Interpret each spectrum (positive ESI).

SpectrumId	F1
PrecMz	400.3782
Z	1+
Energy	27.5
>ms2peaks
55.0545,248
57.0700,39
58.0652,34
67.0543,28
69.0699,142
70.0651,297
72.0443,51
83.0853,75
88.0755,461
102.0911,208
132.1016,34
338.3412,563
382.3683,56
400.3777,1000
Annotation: Ion C24H50NO3+, likely [M+H]+ of C24H49NO3; structure open. Confidence 0.73.
Candidates, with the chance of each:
  34% CCCCCCCCC=CCCCCCCCCN(CCO)CCOCCO as [M+H]+
  4% tris(2-hydroxyethyl)-[(Z)-octadec-9-enyl]azanium, CCCCCCCCC=CCCCCCCCC[N+](CCO)(CCO)CCO as [M]+
  62% something else
Peak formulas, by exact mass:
  55.0545: C4H7+
  57.0700: C4H9+
  58.0652: C3H8N+
  67.0543: C5H7+
  69.0699: C5H9+
  70.0651: C4H8N+
  72.0443: C3H6NO+
  83.0853: C6H11+
  88.0755: C4H10NO+
  102.0911: C5H12NO+
  132.1016: C6H14NO2+
  338.3412: C22H44NO+ loss of C2H6O2
  382.3683: C24H48NO2+ loss of H2O
  400.3777: C24H50NO3+ precursor

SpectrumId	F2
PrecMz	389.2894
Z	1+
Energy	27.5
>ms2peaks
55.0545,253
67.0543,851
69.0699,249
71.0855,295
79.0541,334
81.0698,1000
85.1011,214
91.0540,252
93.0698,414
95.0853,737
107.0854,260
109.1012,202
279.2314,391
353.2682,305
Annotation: Ion C21H41O6+, likely [M+H]+ of C21H40O6; structure open. Likely class: Fatty Acyls. Confidence 0.98.
Peak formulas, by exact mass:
  55.0545: C4H7+
  67.0543: C5H7+
  69.0699: C5H9+
  71.0855: C5H11+
  79.0541: C6H7+
  81.0698: C6H9+
  85.1011: C6H13+
  91.0540: C7H7+
  93.0698: C7H9+
  95.0853: C7H11+
  107.0854: C8H11+
  109.1012: C8H13+
  279.2314: C18H31O2+
  353.2682: C21H37O4+ loss of 2 H2O

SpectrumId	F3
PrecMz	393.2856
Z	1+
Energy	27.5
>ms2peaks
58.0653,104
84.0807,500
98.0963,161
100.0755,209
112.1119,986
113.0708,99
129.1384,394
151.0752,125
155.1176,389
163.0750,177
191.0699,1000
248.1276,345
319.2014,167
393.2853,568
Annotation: Ion C21H37N4O3+, likely [M+H]+ of C21H36N4O3; structure open. Confidence 0.93.
Candidates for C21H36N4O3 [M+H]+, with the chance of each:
  15% COc1ccc(C=CC(=O)NCCCNCCCCNCCCN)cc1OC (in silico)
  85% something else
Peak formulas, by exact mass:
  58.0653: C3H8N+
  84.0807: C5H10N+
  98.0963: C6H12N+
  100.0755: C5H10NO+
  112.1119: C7H14N+
  113.0708: C5H9N2O+
  129.1384: C7H17N2+
  151.0752: C9H11O2+
  155.1176: C8H15N2O+
  163.0750: C10H11O2+
  191.0699: C11H11O3+
  248.1276: C14H18NO3+
  319.2014: C18H27N2O3+ loss of C3H10N2
  393.2853: C21H37N4O3+ precursor

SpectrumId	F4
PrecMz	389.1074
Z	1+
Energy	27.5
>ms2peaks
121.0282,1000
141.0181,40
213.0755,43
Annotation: Ion C16H21O11+, likely [M+H]+ of C16H20O11; structure open. Confidence 0.98.
Peak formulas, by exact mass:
  121.0282: C7H5O2+
  141.0181: C6H5O4+
  213.0755: C10H13O5+

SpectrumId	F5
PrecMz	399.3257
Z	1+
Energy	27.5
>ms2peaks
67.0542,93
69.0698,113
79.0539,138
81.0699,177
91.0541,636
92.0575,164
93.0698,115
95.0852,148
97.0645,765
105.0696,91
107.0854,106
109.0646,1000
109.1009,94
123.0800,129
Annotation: Ion formula C27H43O2+; adduct and structure open. Likely class: Steroids and steroid derivatives. Confidence 1.00.
Peak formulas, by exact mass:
  67.0542: C5H7+
  69.0698: C5H9+
  79.0539: C6H7+
  81.0699: C6H9+
  91.0541: C7H7+
  93.0698: C7H9+
  95.0852: C7H11+
  97.0645: C6H9O+
  105.0696: C8H9+
  107.0854: C8H11+
  109.0646: C7H9O+
  109.1009: C8H13+
  123.0800: C8H11O+

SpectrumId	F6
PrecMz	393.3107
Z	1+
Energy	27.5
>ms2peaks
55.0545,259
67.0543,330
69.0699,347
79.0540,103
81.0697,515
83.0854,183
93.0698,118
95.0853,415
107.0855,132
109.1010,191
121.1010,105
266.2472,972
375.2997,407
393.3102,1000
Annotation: Ion formula C23H41N2O3+; adduct and structure open. Confidence 0.96.
Peak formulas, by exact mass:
  55.0545: C4H7+
  67.0543: C5H7+
  69.0699: C5H9+
  79.0540: C6H7+
  81.0697: C6H9+
  83.0854: C6H11+
  93.0698: C7H9+
  95.0853: C7H11+
  107.0855: C8H11+
  109.1010: C8H13+
  121.1010: C9H13+
  266.2472: C17H32NO+
  375.2997: C23H39N2O2+ loss of H2O
  393.3102: C23H41N2O3+ precursor

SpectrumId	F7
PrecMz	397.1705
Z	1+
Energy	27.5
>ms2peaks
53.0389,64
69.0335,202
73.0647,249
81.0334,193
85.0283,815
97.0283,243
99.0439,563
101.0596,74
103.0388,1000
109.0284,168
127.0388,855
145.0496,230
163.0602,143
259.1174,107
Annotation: Ion C16H29O11+, likely [M+H]+ of C16H28O11; structure open. Confidence 0.95.
Peak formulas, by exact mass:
  53.0389: C4H5+
  69.0335: C4H5O+
  73.0647: C4H9O+
  81.0334: C5H5O+
  85.0283: C4H5O2+
  97.0283: C5H5O2+
  99.0439: C5H7O2+
  101.0596: C5H9O2+
  103.0388: C4H7O3+
  109.0284: C6H5O2+
  127.0388: C6H7O3+
  145.0496: C6H9O4+
  163.0602: C6H11O5+
  259.1174: C12H19O6+

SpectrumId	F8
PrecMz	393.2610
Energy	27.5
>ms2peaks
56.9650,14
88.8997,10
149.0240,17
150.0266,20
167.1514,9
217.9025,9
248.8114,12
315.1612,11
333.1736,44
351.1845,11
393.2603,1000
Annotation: Not annotated.

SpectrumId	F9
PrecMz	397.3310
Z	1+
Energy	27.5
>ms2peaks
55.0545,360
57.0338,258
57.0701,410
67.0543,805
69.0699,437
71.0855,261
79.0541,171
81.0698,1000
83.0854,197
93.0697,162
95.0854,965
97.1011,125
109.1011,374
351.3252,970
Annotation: Ion formula C24H45O4+; adduct and structure open. Confidence 0.97.
Peak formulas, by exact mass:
  55.0545: C4H7+
  57.0338: C3H5O+
  57.0701: C4H9+
  67.0543: C5H7+
  69.0699: C5H9+
  71.0855: C5H11+
  79.0541: C6H7+
  81.0698: C6H9+
  83.0854: C6H11+
  93.0697: C7H9+
  95.0854: C7H11+
  97.1011: C7H13+
  109.1011: C8H13+
  351.3252: C23H43O2+ loss of CH2O2

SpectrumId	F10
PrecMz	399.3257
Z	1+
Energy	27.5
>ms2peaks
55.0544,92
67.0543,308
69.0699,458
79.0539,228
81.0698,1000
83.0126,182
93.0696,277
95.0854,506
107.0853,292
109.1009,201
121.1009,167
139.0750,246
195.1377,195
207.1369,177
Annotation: Ion formula C27H43O2+; adduct and structure open. Confidence 0.98.
Peak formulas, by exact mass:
  55.0544: C4H7+
  67.0543: C5H7+
  69.0699: C5H9+
  79.0539: C6H7+
  81.0698: C6H9+
  83.0126: C4H3O2+
  93.0696: C7H9+
  95.0854: C7H11+
  107.0853: C8H11+
  109.1009: C8H13+
  121.1009: C9H13+
  139.0750: C8H11O2+
  195.1377: C12H19O2+
  207.1369: C13H19O2+

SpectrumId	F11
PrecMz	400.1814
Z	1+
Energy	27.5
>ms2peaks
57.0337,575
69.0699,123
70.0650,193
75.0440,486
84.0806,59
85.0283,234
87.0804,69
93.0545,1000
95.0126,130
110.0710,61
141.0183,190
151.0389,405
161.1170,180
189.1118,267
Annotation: Ion formula probably C15H30NO11+. Confidence 0.53.
Peak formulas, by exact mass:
  57.0337: C3H5O+
  69.0699: C5H9+
  70.0650: C4H8N+
  75.0440: C3H7O2+
  84.0806: C5H10N+
  85.0283: C4H5O2+
  87.0804: C5H11O+
  93.0545: C3H9O3+
  95.0126: C5H3O2+
  141.0183: C6H5O4+
  151.0389: C8H7O3+
  161.1170: C8H17O3+
  189.1118: C9H17O4+

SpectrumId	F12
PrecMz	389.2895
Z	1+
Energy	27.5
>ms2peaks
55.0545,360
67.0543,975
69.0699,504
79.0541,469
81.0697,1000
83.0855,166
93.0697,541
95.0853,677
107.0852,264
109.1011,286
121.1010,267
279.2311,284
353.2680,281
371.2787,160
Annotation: Ion C21H41O6+, likely [M+H]+ of C21H40O6; structure open. Likely class: Fatty Acyls. Confidence 0.97.
Peak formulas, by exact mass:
  55.0545: C4H7+
  67.0543: C5H7+
  69.0699: C5H9+
  79.0541: C6H7+
  81.0697: C6H9+
  83.0855: C6H11+
  93.0697: C7H9+
  95.0853: C7H11+
  107.0852: C8H11+
  109.1011: C8H13+
  121.1010: C9H13+
  279.2311: C18H31O2+
  353.2680: C21H37O4+ loss of 2 H2O
  371.2787: C21H39O5+ loss of H2O

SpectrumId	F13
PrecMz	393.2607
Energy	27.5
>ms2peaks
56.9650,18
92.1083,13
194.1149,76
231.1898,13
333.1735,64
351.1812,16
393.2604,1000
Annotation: Unassigned.

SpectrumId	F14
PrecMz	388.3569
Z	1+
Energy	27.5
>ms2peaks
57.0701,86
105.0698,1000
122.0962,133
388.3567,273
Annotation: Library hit: c1(CCNC(=O)CCCCCCCCCCCCCCCCC)ccccc1; C26H45NO; [M+H]+. Chain, branch and double-bond positions are not determined.
Peak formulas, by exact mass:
  57.0701: C4H9+
  105.0698: C8H9+
  122.0962: C8H12N+
  388.3567: C26H46NO+ precursor

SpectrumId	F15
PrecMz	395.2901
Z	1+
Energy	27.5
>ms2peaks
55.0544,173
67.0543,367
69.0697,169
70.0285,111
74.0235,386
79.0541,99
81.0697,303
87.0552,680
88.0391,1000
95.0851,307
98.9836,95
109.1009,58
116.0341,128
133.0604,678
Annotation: FA 18:2 amide of asparagine, C22H38N2O4, [M+H]+ (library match). Belongs to N-acyl amide.
Peak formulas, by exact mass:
  55.0544: C4H7+
  67.0543: C5H7+
  69.0697: C5H9+
  70.0285: C3H4NO+
  74.0235: C2H4NO2+
  79.0541: C6H7+
  81.0697: C6H9+
  87.0552: C3H7N2O+
  88.0391: C3H6NO2+
  95.0851: C7H11+
  109.1009: C8H13+
  116.0341: C4H6NO3+
  133.0604: C4H9N2O3+

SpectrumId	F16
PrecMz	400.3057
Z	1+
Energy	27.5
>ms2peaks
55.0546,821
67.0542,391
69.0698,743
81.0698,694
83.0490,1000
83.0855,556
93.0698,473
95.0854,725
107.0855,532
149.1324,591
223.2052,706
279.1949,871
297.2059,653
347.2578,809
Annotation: Ion formula C22H42NO5+; adduct and structure open. Confidence 0.94.
Peak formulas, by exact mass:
  55.0546: C4H7+
  67.0542: C5H7+
  69.0698: C5H9+
  81.0698: C6H9+
  83.0490: C5H7O+
  83.0855: C6H11+
  93.0698: C7H9+
  95.0854: C7H11+
  107.0855: C8H11+
  149.1324: C11H17+
  223.2052: C15H27O+
  297.2059: C17H29O4+
  347.2578: C22H35O3+ loss of 2 H2O + NH3

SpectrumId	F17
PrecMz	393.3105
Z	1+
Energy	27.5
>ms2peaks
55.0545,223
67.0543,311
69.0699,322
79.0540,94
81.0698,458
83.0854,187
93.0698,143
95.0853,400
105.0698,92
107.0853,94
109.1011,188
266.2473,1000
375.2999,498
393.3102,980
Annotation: Ion formula C23H41N2O3+; adduct and structure open. Confidence 0.96.
Peak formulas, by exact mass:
  55.0545: C4H7+
  67.0543: C5H7+
  69.0699: C5H9+
  79.0540: C6H7+
  81.0698: C6H9+
  83.0854: C6H11+
  93.0698: C7H9+
  95.0853: C7H11+
  105.0698: C8H9+
  107.0853: C8H11+
  109.1011: C8H13+
  266.2473: C17H32NO+
  375.2999: C23H39N2O2+ loss of H2O
  393.3102: C23H41N2O3+ precursor

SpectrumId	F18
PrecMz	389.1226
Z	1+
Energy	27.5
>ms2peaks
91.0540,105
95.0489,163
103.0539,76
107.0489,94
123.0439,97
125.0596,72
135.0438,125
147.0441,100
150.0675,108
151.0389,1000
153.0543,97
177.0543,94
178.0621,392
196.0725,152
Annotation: Ion C20H21O8+, likely [M+H]+ of C20H20O8; structure open. Confidence 0.83.
Candidates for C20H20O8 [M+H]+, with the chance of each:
  27% COc1cc(C2Oc3cc(C=CC=O)cc(OC)c3OC2CO)cc(O)c1O
  73% something else
Peak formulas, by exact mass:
  91.0540: C7H7+
  95.0489: C6H7O+
  103.0539: C8H7+
  107.0489: C7H7O+
  123.0439: C7H7O2+
  125.0596: C7H9O2+
  135.0438: C8H7O2+
  147.0441: C9H7O2+
  150.0675: C9H10O2+•
  151.0389: C8H7O3+
  153.0543: C8H9O3+
  177.0543: C10H9O3+
  178.0621: C10H10O3+•
  196.0725: C10H12O4+•

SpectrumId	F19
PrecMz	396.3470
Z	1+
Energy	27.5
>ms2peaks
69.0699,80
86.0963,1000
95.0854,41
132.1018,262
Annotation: Ion C24H46NO3+, likely [M+H]+ of C24H45NO3; structure open. Confidence 0.97.
Peak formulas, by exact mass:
  69.0699: C5H9+
  86.0963: C5H12N+
  95.0854: C7H11+
  132.1018: C6H14NO2+

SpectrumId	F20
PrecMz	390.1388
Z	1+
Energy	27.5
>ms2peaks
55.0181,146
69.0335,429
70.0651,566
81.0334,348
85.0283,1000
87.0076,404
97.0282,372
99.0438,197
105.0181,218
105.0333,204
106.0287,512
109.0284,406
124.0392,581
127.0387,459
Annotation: Ion formula C16H24NO10+; adduct and structure open. Confidence 0.97.
Peak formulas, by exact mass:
  55.0181: C3H3O+
  69.0335: C4H5O+
  81.0334: C5H5O+
  85.0283: C4H5O2+
  87.0076: C3H3O3+
  97.0282: C5H5O2+
  99.0438: C5H7O2+
  105.0181: C3H5O4+
  105.0333: C7H5O+
  109.0284: C6H5O2+
  127.0387: C6H7O3+

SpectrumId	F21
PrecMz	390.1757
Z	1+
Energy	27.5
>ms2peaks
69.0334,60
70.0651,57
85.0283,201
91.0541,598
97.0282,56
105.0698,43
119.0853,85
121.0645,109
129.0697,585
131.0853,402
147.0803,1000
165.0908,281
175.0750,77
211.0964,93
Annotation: Ion formula C17H28NO9+; adduct and structure open. Confidence 1.00.
Peak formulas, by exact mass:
  69.0334: C4H5O+
  85.0283: C4H5O2+
  91.0541: C7H7+
  97.0282: C5H5O2+
  105.0698: C8H9+
  119.0853: C9H11+
  121.0645: C8H9O+
  129.0697: C10H9+
  131.0853: C10H11+
  147.0803: C10H11O+
  165.0908: C10H13O2+
  175.0750: C11H11O2+
  211.0964: C11H15O4+

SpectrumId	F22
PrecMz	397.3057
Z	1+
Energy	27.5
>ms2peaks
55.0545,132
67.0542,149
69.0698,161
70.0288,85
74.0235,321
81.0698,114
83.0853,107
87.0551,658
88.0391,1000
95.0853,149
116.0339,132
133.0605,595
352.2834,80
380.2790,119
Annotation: C22H40N2O4, seen as [M+H]+: FA 18:1 amide of asparagine. The chain is known only by its carbons and double bonds. Belongs to N-acyl amide.
Peak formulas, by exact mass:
  55.0545: C4H7+
  67.0542: C5H7+
  69.0698: C5H9+
  70.0288: C3H4NO+
  74.0235: C2H4NO2+
  81.0698: C6H9+
  83.0853: C6H11+
  87.0551: C3H7N2O+
  88.0391: C3H6NO2+
  95.0853: C7H11+
  116.0339: C4H6NO3+
  133.0605: C4H9N2O3+

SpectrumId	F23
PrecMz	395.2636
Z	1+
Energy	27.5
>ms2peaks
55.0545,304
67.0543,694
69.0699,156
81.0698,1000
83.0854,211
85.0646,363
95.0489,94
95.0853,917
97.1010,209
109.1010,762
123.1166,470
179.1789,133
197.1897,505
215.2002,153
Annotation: Ion C19H39O8+, likely [M+H]+ of C19H38O8; structure open. Likely class: Fatty Acyls. Confidence 0.99.
Peak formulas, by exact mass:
  55.0545: C4H7+
  67.0543: C5H7+
  69.0699: C5H9+
  81.0698: C6H9+
  83.0854: C6H11+
  85.0646: C5H9O+
  95.0489: C6H7O+
  95.0853: C7H11+
  97.1010: C7H13+
  109.1010: C8H13+
  123.1166: C9H15+
  179.1789: C13H23+
  197.1897: C13H25O+
  215.2002: C13H27O2+

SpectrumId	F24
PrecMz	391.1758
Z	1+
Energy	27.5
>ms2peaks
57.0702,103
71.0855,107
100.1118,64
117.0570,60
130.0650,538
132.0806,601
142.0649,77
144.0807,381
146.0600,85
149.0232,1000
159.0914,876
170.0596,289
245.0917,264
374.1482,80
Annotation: [M+H]+ of C22H22N4O3. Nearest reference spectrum H-trp-trp-oh, NC(Cc1c[nH]c2ccccc12)C(=O)NC(Cc1c[nH]c2ccccc12)C(=O)O; the fit is partial, so an isomer is as likely. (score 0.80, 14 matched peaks).
Peak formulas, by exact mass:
  57.0702: C4H9+
  71.0855: C5H11+
  130.0650: C9H8N+
  132.0806: C9H10N+
  144.0807: C10H10N+
  149.0232: C8H5O3+
  159.0914: C10H11N2+
  170.0596: C11H8NO+
  245.0917: C13H13N2O3+
  374.1482: C22H20N3O3+ loss of NH3

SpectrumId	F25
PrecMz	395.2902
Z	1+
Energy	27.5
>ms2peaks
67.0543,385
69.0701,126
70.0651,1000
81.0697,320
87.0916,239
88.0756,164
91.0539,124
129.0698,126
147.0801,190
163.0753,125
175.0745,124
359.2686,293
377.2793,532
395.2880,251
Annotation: Ion formula C22H39N2O4+; adduct and structure open. Confidence 0.97.
Peak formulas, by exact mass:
  67.0543: C5H7+
  69.0701: C5H9+
  70.0651: C4H8N+
  81.0697: C6H9+
  87.0916: C4H11N2+
  88.0756: C4H10NO+
  91.0539: C7H7+
  129.0698: C10H9+
  147.0801: C10H11O+
  163.0753: C10H11O2+
  175.0745: C11H11O2+
  359.2686: C22H35N2O2+ loss of 2 H2O
  377.2793: C22H37N2O3+ loss of H2O
  395.2880: C22H39N2O4+ precursor

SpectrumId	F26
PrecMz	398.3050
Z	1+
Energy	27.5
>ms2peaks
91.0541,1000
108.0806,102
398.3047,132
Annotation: Ion formula C26H40NO2+; adduct and structure open. Likely class: Fatty Acyls. Confidence 0.99.
Peak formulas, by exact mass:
  91.0541: C7H7+
  108.0806: C7H10N+
  398.3047: C26H40NO2+ precursor

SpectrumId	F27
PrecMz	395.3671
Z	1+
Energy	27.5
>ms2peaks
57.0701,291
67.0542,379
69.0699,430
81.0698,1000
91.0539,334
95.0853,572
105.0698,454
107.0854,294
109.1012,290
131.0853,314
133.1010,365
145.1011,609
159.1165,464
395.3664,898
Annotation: Formula only (level 4): ion C29H47+; adduct uncertain.
Peak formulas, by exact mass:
  57.0701: C4H9+
  67.0542: C5H7+
  69.0699: C5H9+
  81.0698: C6H9+
  91.0539: C7H7+
  95.0853: C7H11+
  105.0698: C8H9+
  107.0854: C8H11+
  109.1012: C8H13+
  131.0853: C10H11+
  133.1010: C10H13+
  145.1011: C11H13+
  159.1165: C12H15+
  395.3664: C29H47+ precursor

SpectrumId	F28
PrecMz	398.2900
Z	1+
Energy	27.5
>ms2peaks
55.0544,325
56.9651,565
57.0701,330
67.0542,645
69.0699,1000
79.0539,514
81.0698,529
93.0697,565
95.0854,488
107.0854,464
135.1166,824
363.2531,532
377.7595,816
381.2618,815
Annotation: Ion C22H40NO5+, likely [M+NH4]+ of C22H36O5; structure open. Confidence 0.91.
Candidates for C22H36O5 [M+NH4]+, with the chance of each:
  6% 8-(2,5-dioxooxolan-3-yl)octadec-9-enoic acid, CCCCCCCCC=CC(CCCCCCC(=O)O)C1CC(=O)OC1=O
  4% 11-(2,5-dioxooxolan-3-yl)octadec-9-enoic acid, CCCCCCCC(C=CCCCCCCCC(=O)O)C1CC(=O)OC1=O
  90% something else
Peak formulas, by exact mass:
  55.0544: C4H7+
  57.0701: C4H9+
  67.0542: C5H7+
  69.0699: C5H9+
  79.0539: C6H7+
  81.0698: C6H9+
  93.0697: C7H9+
  95.0854: C7H11+
  107.0854: C8H11+
  135.1166: C10H15+
  363.2531: C22H35O4+ loss of H2O + NH3
  381.2618: C22H37O5+ loss of NH3

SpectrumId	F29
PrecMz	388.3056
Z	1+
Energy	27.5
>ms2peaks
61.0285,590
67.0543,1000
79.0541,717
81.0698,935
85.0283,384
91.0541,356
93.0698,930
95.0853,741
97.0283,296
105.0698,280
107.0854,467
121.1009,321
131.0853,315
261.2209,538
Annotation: Ion formula C21H42NO5+; adduct and structure open. Confidence 0.99.
Peak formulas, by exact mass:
  61.0285: C2H5O2+
  67.0543: C5H7+
  79.0541: C6H7+
  81.0698: C6H9+
  85.0283: C4H5O2+
  91.0541: C7H7+
  93.0698: C7H9+
  95.0853: C7H11+
  97.0283: C5H5O2+
  105.0698: C8H9+
  107.0854: C8H11+
  121.1009: C9H13+
  131.0853: C10H11+
  261.2209: C18H29O+

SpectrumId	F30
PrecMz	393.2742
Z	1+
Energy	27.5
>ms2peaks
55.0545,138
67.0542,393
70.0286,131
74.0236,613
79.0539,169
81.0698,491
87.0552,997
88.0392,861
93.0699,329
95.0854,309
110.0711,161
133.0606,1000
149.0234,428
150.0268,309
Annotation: Ion C22H37N2O4+, likely [M+H]+ of C22H36N2O4; structure open. Likely class: Carboxylic acids and derivatives. Confidence 0.96.
Peak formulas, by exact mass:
  55.0545: C4H7+
  67.0542: C5H7+
  70.0286: C3H4NO+
  74.0236: C2H4NO2+
  79.0539: C6H7+
  81.0698: C6H9+
  87.0552: C3H7N2O+
  88.0392: C3H6NO2+
  93.0699: C7H9+
  95.0854: C7H11+
  133.0606: C4H9N2O3+
  149.0234: C8H5O3+

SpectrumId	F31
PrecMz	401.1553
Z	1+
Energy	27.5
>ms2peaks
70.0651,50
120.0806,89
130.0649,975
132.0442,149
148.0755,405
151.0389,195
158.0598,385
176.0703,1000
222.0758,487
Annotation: Ion C17H25N2O9+, likely [M+NH4]+ of C17H21NO9; structure open. Confidence 0.92.
Peak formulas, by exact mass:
  70.0651: C4H8N+
  120.0806: C8H10N+
  130.0649: C9H8N+
  132.0442: C8H6NO+
  148.0755: C9H10NO+
  151.0389: C8H7O3+
  158.0598: C10H8NO+
  176.0703: C10H10NO2+
  222.0758: C11H12NO4+

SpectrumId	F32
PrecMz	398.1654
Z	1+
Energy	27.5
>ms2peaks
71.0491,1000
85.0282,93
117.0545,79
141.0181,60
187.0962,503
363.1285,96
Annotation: Ion formula C15H28NO11+; adduct and structure open. Confidence 0.99.
Peak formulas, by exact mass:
  71.0491: C4H7O+
  85.0282: C4H5O2+
  117.0545: C5H9O3+
  141.0181: C6H5O4+
  187.0962: C9H15O4+
  363.1285: C15H23O10+ loss of H2O + NH3

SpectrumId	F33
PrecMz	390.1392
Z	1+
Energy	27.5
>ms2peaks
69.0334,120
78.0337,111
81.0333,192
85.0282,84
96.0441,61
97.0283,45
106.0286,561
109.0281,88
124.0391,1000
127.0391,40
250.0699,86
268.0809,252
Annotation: Ion formula C16H24NO10+; adduct and structure open. Confidence 0.99.
Peak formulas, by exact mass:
  69.0334: C4H5O+
  78.0337: C5H4N+
  81.0333: C5H5O+
  85.0282: C4H5O2+
  96.0441: C5H6NO+
  97.0283: C5H5O2+
  106.0286: C6H4NO+
  109.0281: C6H5O2+
  124.0391: C6H6NO2+
  127.0391: C6H7O3+
  268.0809: C12H14NO6+

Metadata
Source given for the study: Triticum aestivum
Mass spectrometer: Q Exactive
Dataset: Reference metabolome of Triticum aestivum, several tissues, redundant spectra removed
